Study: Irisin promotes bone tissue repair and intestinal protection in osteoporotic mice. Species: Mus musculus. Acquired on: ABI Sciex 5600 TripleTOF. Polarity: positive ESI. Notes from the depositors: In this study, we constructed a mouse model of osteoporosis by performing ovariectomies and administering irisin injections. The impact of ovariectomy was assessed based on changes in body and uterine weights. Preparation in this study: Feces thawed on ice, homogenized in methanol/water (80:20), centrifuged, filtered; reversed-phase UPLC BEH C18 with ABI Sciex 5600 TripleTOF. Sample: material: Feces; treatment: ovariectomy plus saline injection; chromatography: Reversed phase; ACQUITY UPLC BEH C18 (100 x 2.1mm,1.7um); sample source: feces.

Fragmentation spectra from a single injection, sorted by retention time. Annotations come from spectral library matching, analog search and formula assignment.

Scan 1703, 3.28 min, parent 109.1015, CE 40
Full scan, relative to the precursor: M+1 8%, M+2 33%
	55.0551, 0.102 C4H7+ loss of C4H6
	65.0394, 0.049 C5H5+ loss of C3H8
	67.0551, 1.000 C5H7+ loss of C3H6
	69.0707, 0.070 C5H9+ loss of C3H4
	79.0550, 0.123 C6H7+ loss of C2H6
	81.0705, 0.392 C6H9+ loss of C2H4
	87.0046, 0.165
	109.1016, 0.505 C8H13+ (precursor)
Annotation: Composition C8H13+; not identified further. Possibly formed in the source. Confidence 1.00.

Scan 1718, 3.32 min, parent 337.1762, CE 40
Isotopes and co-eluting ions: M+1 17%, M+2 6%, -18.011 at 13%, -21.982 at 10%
	96.0812, 0.044 C6H10N+
	124.0759, 0.173 C7H10NO+
	136.0758, 0.515 C8H10NO+
	164.0706, 1.000 C9H10NO2+
	182.0817, 0.775 C9H12NO3+
Annotation: Formula only (level 4): C17H24N2O5, [M+H]+.

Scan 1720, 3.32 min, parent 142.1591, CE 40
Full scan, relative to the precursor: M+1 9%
	55.0551, 0.108 C4H7+ loss of C5H13N
	56.9430, 0.066
	58.0659, 0.392 C3H8N+ loss of C6H12
	69.0343, 0.029
	69.0706, 0.029 C5H9+ loss of C4H11N
	72.0815, 0.032 C4H10N+ loss of C5H10
	72.9377, 0.098
	90.9481, 0.048
	97.1016, 0.030 C7H13+ loss of C2H7N
	113.9638, 0.121
	131.9747, 0.057
	142.1590, 1.000 C9H20N+ (precursor)
Annotation: Composition C9H20N+; not identified further. Confidence 0.98.

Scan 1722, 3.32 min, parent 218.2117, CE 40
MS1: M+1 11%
	55.0551, 0.012 C4H7+
	57.0708, 0.057 C4H9+
	70.0659, 0.113
	71.0862, 0.041 C5H11+
	81.0704, 0.014 C6H9+
	84.0812, 0.012
	88.0764, 0.183
	91.0548, 0.013
	93.0702, 0.012 C7H9+
	102.0918, 0.044
	105.0701, 0.015
	106.0866, 0.092
	119.0858, 0.021
	121.1013, 0.020
	133.1017, 0.017
	145.1015, 0.012
	159.1171, 0.014
	161.1322, 0.013
	187.0511, 0.012
	200.2011, 0.084 C12H26NO+ loss of H2O
	203.1437, 0.085
	218.2114, 1.000 C12H28NO2+ (precursor)
Annotation: Composition C12H28NO2+; not identified further. Confidence 1.00.

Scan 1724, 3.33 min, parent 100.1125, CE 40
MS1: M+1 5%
	53.0393, 0.020 C4H5+ loss of C2H9N
	55.0551, 0.394 C4H7+ loss of C2H7N
	56.0504, 0.041 C3H6N+ loss of C3H8
	56.0583, 0.029
	68.0719, 0.055
	80.0584, 0.052
	82.0738, 0.181
	100.1125, 1.000 C6H14N+ (precursor)
Annotation: Likely formula C6H13N ([M+H]+, ion C6H14N+). Confidence 0.98.
Chance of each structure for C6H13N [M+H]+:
  Hexamethyleneimine, C1CCCNCC1 7%
  Cyclohexylamine, NC1CCCCC1 5%
  CC1CCCCN1 5%
  not listed 83%

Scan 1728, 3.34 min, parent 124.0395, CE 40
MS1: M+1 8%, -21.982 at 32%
	53.0394, 0.010 C4H5+ loss of C2HNO2
	55.0550, 0.008
	68.0503, 0.011 C4H6N+ loss of C2O2
	69.0343, 0.009
	78.0345, 0.010 C5H4N+ loss of CH2O2
	79.0550, 0.019
	80.0502, 0.155 C5H6N+ loss of CO2
	81.0580, 0.007
	81.0705, 0.014
	96.0450, 0.148 C5H6NO+ loss of CO
	96.0815, 0.011
	112.0397, 0.030
	124.0396, 1.000 C6H6NO2+ (precursor)
Annotation: Level 2: nicotinic acid | C6H5NO2 | [M+H]+ | c1ccc(C(=O)O)cn1 Could also be Isonicotinic acid (O=C(O)c1ccncc1). Belongs to Organoheterocyclic compounds / Pyridines and derivatives.

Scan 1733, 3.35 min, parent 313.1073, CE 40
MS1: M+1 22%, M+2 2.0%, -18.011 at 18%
	81.0705, 0.127 C6H9+
	93.0705, 0.092 C7H9+
	95.0859, 0.089 C7H11+
	105.0705, 0.099 C8H9+
	107.0495, 0.078 C7H7O+
	124.0760, 0.108
	125.0794, 0.078
	159.1167, 0.074
	183.0809, 0.105 C13H11O+
	207.0803, 0.131 C15H11O+
	210.0680, 0.088
	211.0752, 0.138 C14H11O2+
	221.0964, 0.088 C16H13O+ loss of C2H4O4
	225.0917, 0.437 C15H13O2+ loss of C3H4O3
	249.0905, 0.169
	253.0857, 0.603 C16H13O3+ loss of C2H4O2
	267.1013, 0.278
	271.0969, 0.072 C16H15O4+ loss of C2H2O
	277.0863, 0.102 C18H13O3+ loss of 2 H2O
	295.0965, 1.000 C18H15O4+ loss of H2O
	295.2040, 0.132
	313.1080, 0.439 C18H17O5+ (precursor)
Annotation: Composition C18H17O5+; not identified further. Confidence 0.98.

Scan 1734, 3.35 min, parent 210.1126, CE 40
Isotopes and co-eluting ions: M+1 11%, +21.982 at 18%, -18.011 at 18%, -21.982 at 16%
	67.0551, 0.138 C5H7+
	79.0549, 0.069 C6H7+
	81.0343, 0.059 C5H5O+
	81.0704, 0.140 C6H9+
	91.0548, 0.091 C7H7+
	93.0703, 0.063 C7H9+
	95.0496, 0.060 C6H7O+
	95.0862, 0.159 C7H11+
	96.0815, 0.100 C6H10N+
	105.0702, 0.100 C8H9+
	110.0604, 0.085 C6H8NO+
	119.0858, 0.072 C9H11+ loss of C2H5NO3
	122.0965, 0.089 C8H12N+ loss of C3H4O3
	123.0810, 0.094 C8H11O+ loss of C3H5NO2
	124.0762, 1.000 C7H10NO+ loss of C4H6O2
	140.1076, 0.061 C8H14NO+ loss of C3H2O2
	147.1167, 0.110
	150.0913, 0.065 C9H12NO+ loss of C2H4O2
	164.1071, 0.274 C10H14NO+ loss of CH2O2
	165.0907, 0.084
	192.1022, 0.228 C11H14NO2+ loss of H2O
	210.1126, 0.527 C11H16NO3+ (precursor)
Annotation: Likely formula C11H15NO3 ([M+H]+, ion C11H16NO3+). Confidence 0.81.

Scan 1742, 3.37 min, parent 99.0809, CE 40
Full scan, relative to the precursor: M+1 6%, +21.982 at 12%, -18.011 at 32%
	55.0550, 0.200 C4H7+ loss of C2H4O
	79.0550, 0.254
	81.0705, 1.000 C6H9+ loss of H2O
	99.0811, 0.144 C6H11O+ (precursor)
Annotation: Likely formula C6H10O ([M+H]+, ion C6H11O+). Confidence 0.79.
Chance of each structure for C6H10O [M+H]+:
  Cyclohexanone, O=C1CCCCC1 18%
  3-methylcyclopentanone, CC1CCC(=O)C1 8%
  4-hexen-3-one, CC=CC(=O)CC 7%
  not listed 67%

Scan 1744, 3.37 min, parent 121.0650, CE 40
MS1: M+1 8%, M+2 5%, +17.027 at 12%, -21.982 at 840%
	53.0395, 0.143 C4H5+ loss of C4H4O
	55.0186, 0.084 C3H3O+ loss of C5H6
	55.0551, 0.036 C4H7+ loss of C4H2O
	56.0504, 0.124
	57.0344, 0.071 C3H5O+ loss of C5H4
	65.0394, 0.210 C5H5+ loss of C3H4O
	67.0548, 0.031 C5H7+ loss of C3H2O
	79.0550, 0.331 C6H7+ loss of C2H2O
	91.0549, 0.512 C7H7+ loss of CH2O
	93.0704, 0.691 C7H9+ loss of CO
	94.0658, 0.086
	94.0737, 0.028
	95.0496, 0.284 C6H7O+ loss of C2H2
	99.1337, 0.035
	103.0545, 0.261 C8H7+ loss of H2O
	104.0579, 0.029
	104.0713, 0.090
	105.0449, 0.084
	105.0703, 0.215
	111.0443, 0.094
	121.0653, 1.000 C8H9O+ (precursor)
Annotation: Composition C8H9O+; not identified further. Likely class: Benzene and substituted derivatives. Confidence 1.00.

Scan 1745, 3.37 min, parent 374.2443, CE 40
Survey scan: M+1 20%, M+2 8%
	86.0971, 0.159 C5H12N+
	110.0718, 0.422 C5H8N3+
	120.0810, 0.079 C8H10N+
	156.0770, 0.733 C6H10N3O2+
	170.0600, 0.110 C11H8NO+
	203.1437, 0.198 C14H19O+
	219.1744, 1.000 C15H23O+
	220.1779, 0.040
	233.1654, 0.040 C14H21N2O+
	374.2461, 0.044 C21H32N3O3+ (precursor)
Annotation: Likely formula C21H31N3O3 ([M+H]+, ion C21H32N3O3+). Likely class: Carboxylic acids and derivatives. Confidence 0.94.
Chance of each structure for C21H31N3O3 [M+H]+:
  CC(C)(C)c1cc(CNC(Cc2cnc[nH]2)C(=O)O)cc(C(C)(C)C)c1O (in silico) 20%
  not listed 80%

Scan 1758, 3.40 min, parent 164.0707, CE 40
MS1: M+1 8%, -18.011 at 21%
	91.0548, 0.062 C7H7+ loss of C2H3NO2
	93.0705, 0.050 C7H9+ loss of C2HNO2
	95.0497, 0.040 C6H7O+ loss of C3H3NO
	136.0762, 1.000 C8H10NO+ loss of CO
	164.0710, 0.215 C9H10NO2+ (precursor)
Annotation: Composition C9H10NO2+; not identified further. Confidence 0.99.

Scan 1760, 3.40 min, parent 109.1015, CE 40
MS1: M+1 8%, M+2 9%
	55.0551, 0.093 C4H7+ loss of C4H6
	67.0551, 1.000 C5H7+ loss of C3H6
	69.0707, 0.059 C5H9+ loss of C3H4
	79.0549, 0.078 C6H7+ loss of C2H6
	81.0705, 0.352 C6H9+ loss of C2H4
	109.1016, 0.514 C8H13+ (precursor)
Annotation: Composition C8H13+; not identified further. Confidence 1.00.

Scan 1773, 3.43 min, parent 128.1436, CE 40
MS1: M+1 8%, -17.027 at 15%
	55.0551, 0.075 C4H7+ loss of C4H11N
	55.9352, 0.007
	56.0503, 0.008 C3H6N+ loss of C5H12
	58.0659, 0.170 C3H8N+ loss of C5H10
	59.0499, 0.012
	69.0707, 0.017 C5H9+ loss of C3H9N
	70.0658, 0.007 C4H8N+ loss of C4H10
	72.0816, 0.028 C4H10N+ loss of C4H8
	74.0972, 0.012 C4H12N+ loss of C4H6
	82.0660, 0.040
	83.0863, 0.027 C6H11+ loss of C2H7N
	84.0814, 0.040 C5H10N+ loss of C3H8
	86.0605, 0.010
	86.0968, 0.009 C5H12N+ loss of C3H6
	98.0969, 0.020 C6H12N+ loss of C2H6
	100.0763, 0.013
	100.1126, 0.026 C6H14N+ loss of C2H4
	101.0603, 0.008
	111.0276, 0.007
	128.1437, 1.000 C8H18N+ (precursor)
Annotation: Composition C8H18N+; not identified further. Confidence 1.00.

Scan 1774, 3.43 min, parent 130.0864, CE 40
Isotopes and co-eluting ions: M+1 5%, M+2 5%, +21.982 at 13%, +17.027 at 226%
	84.0451, 0.054 C4H6NO+ loss of C2H6O
	84.0813, 1.000 C5H10N+ loss of CH2O2
	97.0082, 0.043
	103.0549, 0.055
	130.0864, 0.166 C6H12NO2+ (precursor)
Annotation: Composition C6H12NO2+; not identified further. Possibly formed in the source. Confidence 1.00.

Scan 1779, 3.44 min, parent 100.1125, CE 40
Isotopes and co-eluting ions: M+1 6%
	53.0394, 0.014 C4H5+ loss of C2H9N
	55.0551, 0.348 C4H7+ loss of C2H7N
	56.0504, 0.046 C3H6N+ loss of C3H8
	56.0584, 0.021
	59.0498, 0.017
	80.0584, 0.040
	82.0738, 0.186
	83.0863, 0.015 C6H11+ loss of NH3
	100.1125, 1.000 C6H14N+ (precursor)
Annotation: Likely formula C6H13N ([M+H]+, ion C6H14N+). Confidence 0.99.
Chance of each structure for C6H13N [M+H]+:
  Hexamethyleneimine, C1CCCNCC1 7%
  Cyclohexylamine, NC1CCCCC1 5%
  CC1CCCCN1 5%
  not listed 83%

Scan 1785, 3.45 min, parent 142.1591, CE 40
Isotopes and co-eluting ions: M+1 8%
	55.0551, 0.110 C4H7+ loss of C5H13N
	56.9431, 0.074
	58.0659, 0.381 C3H8N+ loss of C6H12
	67.9237, 0.035
	67.9279, 0.018
	69.0344, 0.028
	69.0706, 0.031 C5H9+ loss of C4H11N
	72.0817, 0.031 C4H10N+ loss of C5H10
	72.9379, 0.092
	90.9481, 0.056
	97.1017, 0.037 C7H13+ loss of C2H7N
	113.9638, 0.125
	131.9748, 0.048
	142.1590, 1.000 C9H20N+ (precursor)
Annotation: Composition C9H20N+; not identified further. Confidence 0.98.

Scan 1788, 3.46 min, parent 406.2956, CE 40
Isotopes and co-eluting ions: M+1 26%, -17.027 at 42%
	67.0551, 0.042 C5H7+
	79.0550, 0.033 C6H7+
	81.0705, 0.083 C6H9+
	91.0549, 0.037 C7H7+
	93.0703, 0.065 C7H9+
	95.0860, 0.094 C7H11+
	105.0702, 0.063 C8H9+
	107.0862, 0.070 C8H11+
	109.1015, 0.033 C8H13+
	119.0858, 0.048 C9H11+
	121.1018, 0.046 C9H13+
	131.0860, 0.038 C10H11+
	133.1016, 0.054 C10H13+
	135.1171, 0.066 C10H15+
	145.1014, 0.049 C11H13+
	147.1170, 0.044 C11H15+
	157.1010, 0.051 C12H13+
	159.1170, 0.055 C12H15+
	353.2480, 0.039 C24H33O2+ loss of 2 H2O + NH3
	370.2761, 0.037 C24H36NO2+ loss of 2 H2O
	388.2863, 0.179 C24H38NO3+ loss of H2O
	406.2968, 1.000 C24H40NO4+ (precursor)
Annotation: Composition C24H40NO4+; not identified further. Likely class: Steroids and steroid derivatives. Confidence 0.99.

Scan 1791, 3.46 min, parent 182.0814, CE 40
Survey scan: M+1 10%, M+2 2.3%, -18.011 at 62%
	95.0496, 0.043 C6H7O+ loss of C3H5NO2
	105.0340, 0.158
	113.9641, 0.060
	136.0758, 1.000 C8H10NO+ loss of CH2O2
	137.0793, 0.042
	164.0706, 0.647 C9H10NO2+ loss of H2O
Annotation: Level 3: related to the [M+H-H2O]+ ion of 3,4-dihydroxyphenylglycol, OCC(O)c1ccc(O)c(O)c1, with +CH3N (+29.0265 Da). Ion formula C9H12NO3+. The formula is firmer than the structure.

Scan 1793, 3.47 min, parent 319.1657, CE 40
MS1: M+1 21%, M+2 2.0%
	106.0658, 0.136 C7H8N+
	120.0811, 0.043 C8H10N+
	124.0762, 0.076 C7H10NO+
	132.0810, 0.054 C9H10N+
	134.0601, 0.150 C8H8NO+
	135.0683, 0.063
	136.0761, 0.043 C8H10NO+
	148.0756, 1.000 C9H10NO+
	149.0840, 0.042
	166.0867, 0.871 C9H12NO2+
	176.0707, 0.061 C10H10NO2+
	194.0812, 0.474 C10H12NO3+
	273.1596, 0.253 C16H21N2O2+ loss of CH2O2
	291.1707, 0.049 C16H23N2O3+ loss of CO
	301.1542, 0.199
	319.1656, 0.056 C17H23N2O4+ (precursor)
Annotation: Likely formula C17H22N2O4 ([M+H]+, ion C17H23N2O4+). Confidence 0.85.

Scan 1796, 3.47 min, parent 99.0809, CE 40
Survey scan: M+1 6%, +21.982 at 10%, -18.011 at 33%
	55.0551, 0.182 C4H7+ loss of C2H4O
	79.0550, 0.252
	81.0705, 1.000 C6H9+ loss of H2O
	99.0809, 0.154 C6H11O+ (precursor)
Annotation: Composition C6H11O+; not identified further. Confidence 1.00.

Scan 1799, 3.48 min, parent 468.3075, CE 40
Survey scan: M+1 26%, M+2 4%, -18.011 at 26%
	52.0345, 0.046
	55.0550, 0.042 C4H7+
	67.0551, 0.061 C5H7+
	81.0705, 0.062 C6H9+
	83.0612, 0.088 C4H7N2+
	93.0452, 0.053 C5H5N2+
	95.0609, 0.089 C5H7N2+
	110.0719, 1.000 C5H8N3+
	156.0770, 0.462 C6H10N3O2+
	211.1231, 0.055 C14H15N2+
	285.1602, 0.123
	343.1654, 0.064
	344.1722, 0.254
	422.3000, 0.055
	468.3069, 0.789 C24H42N3O6+ (precursor)
Annotation: Composition C24H42N3O6+; not identified further. This ion alone may not settle the call. Confidence 0.93.

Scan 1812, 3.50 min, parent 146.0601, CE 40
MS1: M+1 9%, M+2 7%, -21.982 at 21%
	84.0814, 0.211
	91.0549, 0.240 C7H7+ loss of C2HNO
	117.0578, 0.040
	118.0653, 1.000 C8H8N+ loss of CO
	119.0691, 0.050
	130.0865, 0.045
	146.0603, 0.335 C9H8NO+ (precursor)
Annotation: Composition C9H8NO+; not identified further. Confidence 1.00.

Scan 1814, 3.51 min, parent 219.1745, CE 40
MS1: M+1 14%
	55.0552, 0.018 C4H7+
	67.0550, 0.018 C5H7+
	69.0707, 0.027 C5H9+
	79.0549, 0.018 C6H7+
	81.0706, 0.024 C6H9+
	84.0814, 0.024
	91.0547, 0.019 C7H7+
	93.0705, 0.020 C7H9+
	105.0702, 0.028 C8H9+
	107.0856, 0.018 C8H11+
	112.0941, 0.028
	119.0858, 0.050 C9H11+
	121.1017, 0.056 C9H13+ loss of C6H10O
	133.1016, 0.053 C10H13+ loss of C5H10O
	145.1017, 0.017 C11H13+ loss of C4H10O
	161.0966, 0.020 C11H13O+ loss of C4H10
	161.1326, 0.032 C12H17+ loss of C3H6O
	177.0911, 0.026
	203.1437, 0.281 C14H19O+ loss of CH4
	204.1472, 0.018
	205.1589, 0.019 C14H21O+ loss of CH2
	219.1744, 1.000 C15H23O+ (precursor)
Annotation: Composition C15H23O+; not identified further. Likely class: Benzene and substituted derivatives. Confidence 1.00.

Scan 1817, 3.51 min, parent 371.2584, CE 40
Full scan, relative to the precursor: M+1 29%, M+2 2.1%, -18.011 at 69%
	81.0705, 0.268 C6H9+
	93.0703, 0.237 C7H9+
	95.0862, 0.304 C7H11+
	105.0702, 0.221 C8H9+
	107.0862, 0.169 C8H11+
	131.0861, 0.159 C10H11+
	143.0857, 0.161 C11H11+
	145.1016, 0.213 C11H13+
	155.0858, 0.155 C12H11+
	157.1015, 0.214 C12H13+
	159.1170, 0.211 C12H15+
	169.1015, 0.182 C13H13+
	197.1328, 0.180 C15H17+
	211.1486, 0.350 C16H19+
	237.1643, 0.179
	252.1868, 0.271
	253.1959, 0.214
	255.1749, 0.235
	270.1987, 0.372
	335.2371, 0.231 C24H31O+ loss of 2 H2O
	353.2482, 0.849 C24H33O2+ loss of H2O
	371.2588, 1.000 C24H35O3+ (precursor)
Annotation: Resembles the [M+H-H2O]+ spectrum of Gitoxigenin (CC12CCC(O)CC1CCC1C2CCC2(C)C(C3=CC(=O)OC3)C(O)CC12O, m/z 373.2373); the precursor differs by +CH2 -O. That gives C24H35O3+. The link is tentative.
